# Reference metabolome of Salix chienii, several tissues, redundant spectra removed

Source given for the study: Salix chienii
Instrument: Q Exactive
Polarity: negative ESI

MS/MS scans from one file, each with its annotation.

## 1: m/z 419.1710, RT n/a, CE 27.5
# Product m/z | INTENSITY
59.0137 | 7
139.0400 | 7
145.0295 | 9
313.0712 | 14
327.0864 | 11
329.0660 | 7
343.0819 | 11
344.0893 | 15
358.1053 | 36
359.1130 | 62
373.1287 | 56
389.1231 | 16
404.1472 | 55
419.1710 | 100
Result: Tentative: Lyoniresinol (C22H28O8, [M-H]-), COc1cc(C2c3c(cc(OC)c(O)c3OC)CC(CO)C2CO)cc(OC)c1O, or a close isomer.
Peak assignments: 139.0400: C7H7O3-; 344.0893: C18H16O7-•; 358.1053: C19H18O7-•; 359.1130: C19H19O7- (C3H8O lost); 373.1287: C20H21O7- (C2H6O lost); 404.1472: C21H24O8-•; 419.1710: precursor

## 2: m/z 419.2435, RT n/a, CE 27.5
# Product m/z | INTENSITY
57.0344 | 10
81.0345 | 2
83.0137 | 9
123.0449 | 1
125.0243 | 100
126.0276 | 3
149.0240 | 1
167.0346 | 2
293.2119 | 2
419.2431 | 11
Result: The ion is C24H35O6-.
Peak assignments: 57.0344: C3H5O-; 83.0137: C4H3O2-; 125.0243: C6H5O3-; 419.2431: precursor

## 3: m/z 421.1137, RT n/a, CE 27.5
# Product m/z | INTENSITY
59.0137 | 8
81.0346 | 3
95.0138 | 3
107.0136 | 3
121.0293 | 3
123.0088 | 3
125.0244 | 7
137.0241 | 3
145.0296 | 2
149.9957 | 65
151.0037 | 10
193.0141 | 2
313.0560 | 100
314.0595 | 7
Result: Ion C20H21O10-, likely [M-H]- of C20H22O10; structure open.
Peak assignments: 59.0137: C2H3O2-; 125.0244: C6H5O3-; 313.0560: C13H13O9- (C7H8O lost)

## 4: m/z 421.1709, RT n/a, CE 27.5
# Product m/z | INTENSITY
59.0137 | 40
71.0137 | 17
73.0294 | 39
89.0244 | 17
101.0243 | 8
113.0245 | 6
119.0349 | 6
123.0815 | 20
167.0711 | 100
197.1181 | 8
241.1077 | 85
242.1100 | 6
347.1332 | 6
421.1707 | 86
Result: The ion is C18H29O11-.
Peak assignments: 59.0137: C2H3O2-; 71.0137: C3H3O2-; 73.0294: C3H5O2-; 89.0244: C3H5O3-; 101.0243: C4H5O3-; 113.0245: C5H5O3-; 119.0349: C4H7O4-; 123.0815: C8H11O-; 167.0711: C9H11O3-; 197.1181: C11H17O3-; 241.1077: C12H17O5- (C6H12O6 lost); 421.1707: precursor

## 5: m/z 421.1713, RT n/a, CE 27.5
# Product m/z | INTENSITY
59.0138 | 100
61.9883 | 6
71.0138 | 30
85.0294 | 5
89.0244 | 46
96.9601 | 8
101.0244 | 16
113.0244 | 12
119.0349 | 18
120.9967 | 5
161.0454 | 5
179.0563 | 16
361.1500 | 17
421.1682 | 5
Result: The ion is C18H29O11-.
Peak assignments: 59.0138: C2H3O2-; 71.0138: C3H3O2-; 85.0294: C4H5O2-; 89.0244: C3H5O3-; 101.0244: C4H5O3-; 113.0244: C5H5O3-; 119.0349: C4H7O4-; 161.0454: C6H9O5-; 179.0563: C6H11O6-; 361.1500: C16H25O9- (C2H4O2 lost); 421.1682: precursor

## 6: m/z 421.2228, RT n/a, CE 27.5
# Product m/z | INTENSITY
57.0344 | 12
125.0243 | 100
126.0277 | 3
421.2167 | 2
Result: The ion is C23H33O7-.
Peak assignments: 57.0344: C3H5O-; 125.0243: C6H5O3-

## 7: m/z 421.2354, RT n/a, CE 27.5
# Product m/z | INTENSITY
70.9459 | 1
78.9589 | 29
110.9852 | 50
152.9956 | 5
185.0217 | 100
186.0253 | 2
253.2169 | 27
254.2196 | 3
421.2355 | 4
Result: Ion C20H38O7P-, likely [M-H]- of C20H39O7P; structure open. Class: Glycerophospholipids.
Peak assignments: 78.9589: O3P-; 110.9852: CH4O4P-; 152.9956: C3H6O5P-; 185.0217: C4H10O6P-; 253.2169: C16H29O2- (C4H9O5P lost); 421.2355: precursor
Chance of each structure for C20H39O7P [M-H]-: 17% CCCCCCC=CCCCCCCCC(=O)OCC(O)COP(=O)(O)OC (in silico); 83% other

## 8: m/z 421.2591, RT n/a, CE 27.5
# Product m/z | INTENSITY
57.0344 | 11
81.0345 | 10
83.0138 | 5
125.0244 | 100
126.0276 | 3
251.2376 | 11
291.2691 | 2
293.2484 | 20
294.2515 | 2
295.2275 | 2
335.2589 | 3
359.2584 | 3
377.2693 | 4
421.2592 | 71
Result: Ion C24H37O6-, likely [M-H]- of C24H38O6; structure open.
Peak assignments: 57.0344: C3H5O-; 81.0345: C5H5O-; 83.0138: C4H3O2-; 125.0244: C6H5O3-; 251.2376: C17H31O- (C7H6O5 lost); 293.2484: C19H33O2- (C5H4O4 lost); 421.2592: precursor

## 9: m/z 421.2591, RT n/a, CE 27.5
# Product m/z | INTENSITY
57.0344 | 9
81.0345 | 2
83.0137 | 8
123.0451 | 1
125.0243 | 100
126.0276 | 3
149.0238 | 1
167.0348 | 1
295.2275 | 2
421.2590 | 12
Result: Ion C24H37O6-, likely [M-H]- of C24H38O6; structure open.
Peak assignments: 57.0344: C3H5O-; 83.0137: C4H3O2-; 125.0243: C6H5O3-; 421.2590: precursor

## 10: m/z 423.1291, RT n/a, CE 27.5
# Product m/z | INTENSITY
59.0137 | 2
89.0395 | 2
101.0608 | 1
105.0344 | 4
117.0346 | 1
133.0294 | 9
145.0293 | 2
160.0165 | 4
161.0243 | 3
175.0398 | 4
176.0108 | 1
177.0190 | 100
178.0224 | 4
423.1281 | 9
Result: Ion C20H23O10-, likely [M-H]- of C20H24O10; structure open.
Peak assignments: 133.0294: C8H5O2-; 175.0398: C10H7O3-; 177.0190: C9H5O4-; 423.1281: precursor

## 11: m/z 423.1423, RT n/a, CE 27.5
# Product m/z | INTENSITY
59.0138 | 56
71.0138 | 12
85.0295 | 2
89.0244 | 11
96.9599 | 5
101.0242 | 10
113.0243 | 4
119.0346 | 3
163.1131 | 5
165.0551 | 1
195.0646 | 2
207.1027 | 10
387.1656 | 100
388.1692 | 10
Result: Ion C18H28ClO9-, likely [M+Cl]- of C18H28O9; structure open.
Peak assignments: 59.0138: C2H3O2-; 71.0138: C3H3O2-; 89.0244: C3H5O3-; 101.0242: C4H5O3-; 113.0243: C5H5O3-; 163.1131: C11H15O-; 207.1027: C12H15O3-; 387.1656: C18H27O9- (HCl lost)
Chance of each structure for C18H28O9 [M+Cl]-: 12% 12:4+3O fatty acyl hexoside, O=C(O)CC1CCC(=O)C1CC=CCCOC1OC(CO)C(O)C(O)C1O; 6% CC=CC(CC1C(=O)CCC1CC(=O)O)OC1OC(CO)C(O)C(O)C1O; 82% other

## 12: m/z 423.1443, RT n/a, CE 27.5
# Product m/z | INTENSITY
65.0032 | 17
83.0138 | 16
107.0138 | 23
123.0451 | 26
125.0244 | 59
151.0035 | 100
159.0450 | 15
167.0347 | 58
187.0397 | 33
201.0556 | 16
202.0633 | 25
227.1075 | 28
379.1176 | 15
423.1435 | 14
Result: Ion C24H23O7-, likely [M-H]- of C24H24O7; structure open.
Peak assignments: 65.0032: C4HO-; 83.0138: C4H3O2-; 123.0451: C7H7O2-; 125.0244: C6H5O3-; 159.0450: C10H7O2-; 167.0347: C8H7O4-; 187.0397: C11H7O3-; 201.0556: C12H9O3-; 202.0633: C12H10O3-•; 227.1075: C15H15O2- (C9H8O5 lost); 423.1435: precursor

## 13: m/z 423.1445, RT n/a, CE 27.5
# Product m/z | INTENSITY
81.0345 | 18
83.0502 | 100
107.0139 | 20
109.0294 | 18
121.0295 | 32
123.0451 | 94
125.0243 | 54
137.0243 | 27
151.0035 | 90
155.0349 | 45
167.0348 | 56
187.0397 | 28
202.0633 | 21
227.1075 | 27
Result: Ion C24H23O7-, likely [M-H]- of C24H24O7; structure open.
Peak assignments: 81.0345: C5H5O-; 83.0502: C5H7O-; 109.0294: C6H5O2-; 121.0295: C7H5O2-; 123.0451: C7H7O2-; 125.0243: C6H5O3-; 137.0243: C7H5O3-; 155.0349: C7H7O4-; 167.0348: C8H7O4-; 187.0397: C11H7O3-; 202.0633: C12H10O3-•; 227.1075: C15H15O2- (C9H8O5 lost)

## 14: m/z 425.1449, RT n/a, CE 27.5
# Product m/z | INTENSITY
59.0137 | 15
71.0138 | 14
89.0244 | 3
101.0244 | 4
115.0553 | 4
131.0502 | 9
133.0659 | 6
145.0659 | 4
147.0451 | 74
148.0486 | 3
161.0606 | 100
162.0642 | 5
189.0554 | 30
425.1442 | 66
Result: Ion C20H25O10-, likely [M-H]- of C20H26O10; structure open.
Peak assignments: 59.0137: C2H3O2-; 71.0138: C3H3O2-; 101.0244: C4H5O3-; 131.0502: C9H7O-; 133.0659: C9H9O-; 145.0659: C10H9O-; 147.0451: C9H7O2-; 161.0606: C10H9O2-; 189.0554: C11H9O3-; 425.1442: precursor

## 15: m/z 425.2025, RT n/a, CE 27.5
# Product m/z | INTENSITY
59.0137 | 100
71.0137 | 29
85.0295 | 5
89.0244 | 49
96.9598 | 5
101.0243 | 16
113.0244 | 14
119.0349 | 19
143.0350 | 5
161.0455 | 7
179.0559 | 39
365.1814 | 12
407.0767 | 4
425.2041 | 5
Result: The ion is C18H33O11-.
Peak assignments: 59.0137: C2H3O2-; 71.0137: C3H3O2-; 85.0295: C4H5O2-; 89.0244: C3H5O3-; 101.0243: C4H5O3-; 113.0244: C5H5O3-; 119.0349: C4H7O4-; 143.0350: C6H7O4-; 161.0455: C6H9O5-; 179.0559: C6H11O6-; 365.1814: C16H29O9- (C2H4O2 lost); 425.2041: precursor

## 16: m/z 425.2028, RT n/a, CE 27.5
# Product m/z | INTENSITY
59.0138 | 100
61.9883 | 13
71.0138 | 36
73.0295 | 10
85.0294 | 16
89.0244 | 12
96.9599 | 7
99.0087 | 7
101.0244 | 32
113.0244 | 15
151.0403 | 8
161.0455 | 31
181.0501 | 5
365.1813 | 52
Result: The ion is C18H33O11-.
Peak assignments: 59.0138: C2H3O2-; 71.0138: C3H3O2-; 73.0295: C3H5O2-; 85.0294: C4H5O2-; 89.0244: C3H5O3-; 99.0087: C4H3O3-; 101.0244: C4H5O3-; 113.0244: C5H5O3-; 151.0403: C8H7O3-; 161.0455: C6H9O5-; 181.0501: C9H9O4-; 365.1813: C16H29O9- (C2H4O2 lost)

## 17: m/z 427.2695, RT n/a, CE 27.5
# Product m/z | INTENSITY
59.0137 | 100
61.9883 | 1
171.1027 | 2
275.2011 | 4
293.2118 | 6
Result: The ion is C23H39O7-.
Peak assignments: 59.0137: C2H3O2-; 275.2011: C18H27O2- (C5H12O5 lost); 293.2118: C18H29O3- (C5H10O4 lost)

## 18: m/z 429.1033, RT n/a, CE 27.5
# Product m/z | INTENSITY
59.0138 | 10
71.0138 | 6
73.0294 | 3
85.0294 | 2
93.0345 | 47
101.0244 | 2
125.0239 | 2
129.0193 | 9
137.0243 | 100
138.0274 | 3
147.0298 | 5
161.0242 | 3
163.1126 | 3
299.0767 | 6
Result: Ion C18H21O12-, likely [M-H]- of C18H22O12; structure open.
Peak assignments: 59.0138: C2H3O2-; 71.0138: C3H3O2-; 93.0345: C6H5O-; 129.0193: C5H5O4-; 137.0243: C7H5O3-; 147.0298: C5H7O5-; 299.0767: C13H15O8- (C5H6O4 lost)

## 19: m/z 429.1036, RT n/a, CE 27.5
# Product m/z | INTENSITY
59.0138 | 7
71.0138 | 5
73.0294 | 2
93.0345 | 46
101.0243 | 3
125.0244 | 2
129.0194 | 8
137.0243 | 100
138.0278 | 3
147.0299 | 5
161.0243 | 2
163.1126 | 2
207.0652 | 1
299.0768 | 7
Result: Ion C18H21O12-, likely [M-H]- of C18H22O12; structure open.
Peak assignments: 59.0138: C2H3O2-; 71.0138: C3H3O2-; 93.0345: C6H5O-; 129.0194: C5H5O4-; 137.0243: C7H5O3-; 147.0299: C5H7O5-; 299.0768: C13H15O8- (C5H6O4 lost)

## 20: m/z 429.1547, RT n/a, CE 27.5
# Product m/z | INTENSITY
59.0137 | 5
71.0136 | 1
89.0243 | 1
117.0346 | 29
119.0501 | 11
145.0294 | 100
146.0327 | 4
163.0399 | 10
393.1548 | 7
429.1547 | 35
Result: Ion C23H25O8-, likely [M-H]- of C23H26O8; structure open. Class: Cinnamic acids and derivatives.
Peak assignments: 59.0137: C2H3O2-; 117.0346: C8H5O-; 119.0501: C8H7O-; 145.0294: C9H5O2-; 163.0399: C9H7O3-; 429.1547: precursor

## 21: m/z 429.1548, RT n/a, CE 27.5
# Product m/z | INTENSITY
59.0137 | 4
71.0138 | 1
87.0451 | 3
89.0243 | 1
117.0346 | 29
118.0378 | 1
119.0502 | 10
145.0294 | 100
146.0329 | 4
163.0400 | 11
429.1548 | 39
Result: Ion C23H25O8-, likely [M-H]- of C23H26O8; structure open. Class: Cinnamic acids and derivatives.
Peak assignments: 117.0346: C8H5O-; 119.0502: C8H7O-; 145.0294: C9H5O2-; 163.0400: C9H7O3-; 429.1548: precursor

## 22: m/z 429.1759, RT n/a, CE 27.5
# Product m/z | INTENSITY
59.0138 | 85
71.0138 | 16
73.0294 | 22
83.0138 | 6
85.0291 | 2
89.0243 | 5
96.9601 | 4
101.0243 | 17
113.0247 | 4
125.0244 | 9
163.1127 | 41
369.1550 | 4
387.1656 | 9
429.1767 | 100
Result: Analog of 12:4+3O fatty acyl hexoside (O=C(O)CC1CCC(=O)C1CC=CCCOC1OC(CO)C(O)C(O)C1O); mass difference +42.0106, +C2H2O. Ion C20H29O10-, neutral C20H30O10. Treat the relationship as a lead only.
Peak assignments: 59.0138: C2H3O2-; 71.0138: C3H3O2-; 73.0294: C3H5O2-; 83.0138: C4H3O2-; 85.0291: C4H5O2-; 89.0243: C3H5O3-; 101.0243: C4H5O3-; 113.0247: C5H5O3-; 125.0244: C6H5O3-; 163.1127: C11H15O-; 387.1656: C18H27O9- (C2H2O lost); 429.1767: precursor

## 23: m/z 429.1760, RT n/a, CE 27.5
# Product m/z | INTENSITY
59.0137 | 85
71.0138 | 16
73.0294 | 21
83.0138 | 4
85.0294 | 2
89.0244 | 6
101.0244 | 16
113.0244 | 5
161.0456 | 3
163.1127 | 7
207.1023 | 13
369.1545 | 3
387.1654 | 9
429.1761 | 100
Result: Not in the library, but it fragments like 12:4+3O fatty acyl hexoside (O=C(O)CC1CCC(=O)C1CC=CCCOC1OC(CO)C(O)C(O)C1O) offset by +42.0106 = +C2H2O. So [M-H]- of C20H30O10. Suggests an acetyl group added. The formula is firmer than the structure.
Peak assignments: 59.0137: C2H3O2-; 71.0138: C3H3O2-; 73.0294: C3H5O2-; 83.0138: C4H3O2-; 85.0294: C4H5O2-; 89.0244: C3H5O3-; 101.0244: C4H5O3-; 113.0244: C5H5O3-; 161.0456: C6H9O5-; 163.1127: C11H15O-; 207.1023: C12H15O3-; 387.1654: C18H27O9- (C2H2O lost); 429.1761: precursor

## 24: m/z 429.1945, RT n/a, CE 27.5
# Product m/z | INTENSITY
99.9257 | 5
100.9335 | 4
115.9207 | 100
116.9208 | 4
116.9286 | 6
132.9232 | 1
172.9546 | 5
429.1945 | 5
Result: No confident match or formula.

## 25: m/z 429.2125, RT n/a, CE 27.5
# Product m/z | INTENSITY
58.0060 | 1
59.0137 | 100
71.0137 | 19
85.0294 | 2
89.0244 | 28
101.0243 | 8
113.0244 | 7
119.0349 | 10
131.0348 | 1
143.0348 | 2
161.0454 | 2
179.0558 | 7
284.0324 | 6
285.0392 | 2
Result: Ion C21H33O9-, likely [M-H]- of C21H34O9; structure open.
Peak assignments: 59.0137: C2H3O2-; 71.0137: C3H3O2-; 89.0244: C3H5O3-; 101.0243: C4H5O3-; 113.0244: C5H5O3-; 119.0349: C4H7O4-; 179.0558: C6H11O6-

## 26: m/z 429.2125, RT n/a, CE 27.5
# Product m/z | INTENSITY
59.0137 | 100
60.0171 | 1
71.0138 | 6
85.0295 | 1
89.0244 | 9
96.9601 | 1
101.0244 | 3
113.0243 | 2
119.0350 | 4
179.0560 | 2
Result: Ion C21H33O9-, likely [M-H]- of C21H34O9; structure open.
Peak assignments: 59.0137: C2H3O2-; 71.0138: C3H3O2-; 89.0244: C3H5O3-; 119.0350: C4H7O4-

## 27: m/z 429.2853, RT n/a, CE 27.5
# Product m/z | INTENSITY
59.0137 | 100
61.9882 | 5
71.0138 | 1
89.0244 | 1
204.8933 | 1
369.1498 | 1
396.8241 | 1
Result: No annotation.

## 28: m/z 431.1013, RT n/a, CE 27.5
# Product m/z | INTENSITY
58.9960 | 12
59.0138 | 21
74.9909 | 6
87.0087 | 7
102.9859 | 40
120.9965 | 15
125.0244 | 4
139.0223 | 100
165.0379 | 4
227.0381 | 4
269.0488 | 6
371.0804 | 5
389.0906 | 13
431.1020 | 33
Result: Level 4: C18H24O10S | [M-H]-.
Peak assignments: 58.9960: C2H3S-; 59.0138: C2H3O2-; 74.9909: C2H3OS-; 87.0087: C3H3O3-; 102.9859: C3H3O2S-; 120.9965: C3H5O3S-; 125.0244: C6H5O3-; 139.0223: C7H7OS-; 165.0379: C9H9OS-; 227.0381: C10H11O4S-; 269.0488: C12H13O5S- (C6H10O5 lost); 371.0804: C16H19O8S- (C2H4O2 lost); 389.0906: C16H21O9S- (C2H2O lost); 431.1020: precursor

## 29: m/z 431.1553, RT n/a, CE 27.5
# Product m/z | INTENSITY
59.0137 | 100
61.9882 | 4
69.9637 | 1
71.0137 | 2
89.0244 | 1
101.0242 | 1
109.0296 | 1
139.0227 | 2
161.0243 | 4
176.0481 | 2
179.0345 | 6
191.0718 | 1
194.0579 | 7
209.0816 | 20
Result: Neutral formula C17H24O9 ([M+CH3COO]-); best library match Syringin, SMILES COc1cc(C=CCO)cc(OC)c1OC1OC(CO)C(O)C(O)C1O. Stereochemistry is not determined. Compound class: Organooxygen compounds.
Peak assignments: 59.0137: C2H3O2-; 191.0718: C11H11O3-; 209.0816: C11H13O4-

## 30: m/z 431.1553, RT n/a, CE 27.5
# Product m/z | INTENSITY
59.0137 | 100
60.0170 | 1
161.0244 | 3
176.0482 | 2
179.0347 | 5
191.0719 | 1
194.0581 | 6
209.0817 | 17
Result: C17H24O9, seen as [M+CH3COO]-. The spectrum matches Syringin, COc1cc(C=CCO)cc(OC)c1OC1OC(CO)C(O)C(O)C1O (MSI level 2). Regioisomers cannot be ruled out by MS2. Compound class: Organooxygen compounds.
Peak assignments: 59.0137: C2H3O2-; 191.0719: C11H11O3-; 209.0817: C11H13O4-

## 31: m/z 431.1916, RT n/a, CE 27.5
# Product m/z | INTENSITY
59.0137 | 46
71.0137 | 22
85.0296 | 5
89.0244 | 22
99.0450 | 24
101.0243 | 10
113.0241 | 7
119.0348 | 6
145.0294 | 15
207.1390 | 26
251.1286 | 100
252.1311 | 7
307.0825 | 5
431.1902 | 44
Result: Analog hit: 12:4+3O fatty acyl hexoside | O=C(O)CC1CCC(=O)C1CC=CCCOC1OC(CO)C(O)C(O)C1O | [M-H]- | delta +44.0262 | +C2H4O. Formula C20H32O10, [M-H]-. The link is tentative.
Peak assignments: 59.0137: C2H3O2-; 71.0137: C3H3O2-; 85.0296: C4H5O2-; 89.0244: C3H5O3-; 99.0450: C5H7O2-; 101.0243: C4H5O3-; 113.0241: C5H5O3-; 119.0348: C4H7O4-; 207.1390: C13H19O2-; 251.1286: C14H19O4- (C6H12O6 lost); 431.1902: precursor

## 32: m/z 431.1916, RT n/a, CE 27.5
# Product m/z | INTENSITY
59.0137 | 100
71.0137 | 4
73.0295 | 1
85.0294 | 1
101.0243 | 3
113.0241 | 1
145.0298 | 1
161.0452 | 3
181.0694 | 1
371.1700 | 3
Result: The ion is C20H31O10-.
Peak assignments: 59.0137: C2H3O2-

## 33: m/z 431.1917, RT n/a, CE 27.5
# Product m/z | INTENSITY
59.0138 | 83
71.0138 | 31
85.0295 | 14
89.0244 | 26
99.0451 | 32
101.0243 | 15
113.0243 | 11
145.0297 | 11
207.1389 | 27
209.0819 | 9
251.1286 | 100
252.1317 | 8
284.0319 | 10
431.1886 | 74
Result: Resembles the [M-H]- spectrum of 12:4+3O fatty acyl hexoside (O=C(O)CC1CCC(=O)C1CC=CCCOC1OC(CO)C(O)C(O)C1O, m/z 387.1661); the precursor differs by +C2H4O. Ion C20H31O10-, neutral C20H32O10. The scaffold is a hypothesis.
Peak assignments: 59.0138: C2H3O2-; 71.0138: C3H3O2-; 85.0295: C4H5O2-; 89.0244: C3H5O3-; 99.0451: C5H7O2-; 101.0243: C4H5O3-; 113.0243: C5H5O3-; 207.1389: C13H19O2-; 251.1286: C14H19O4- (C6H12O6 lost); 431.1886: precursor
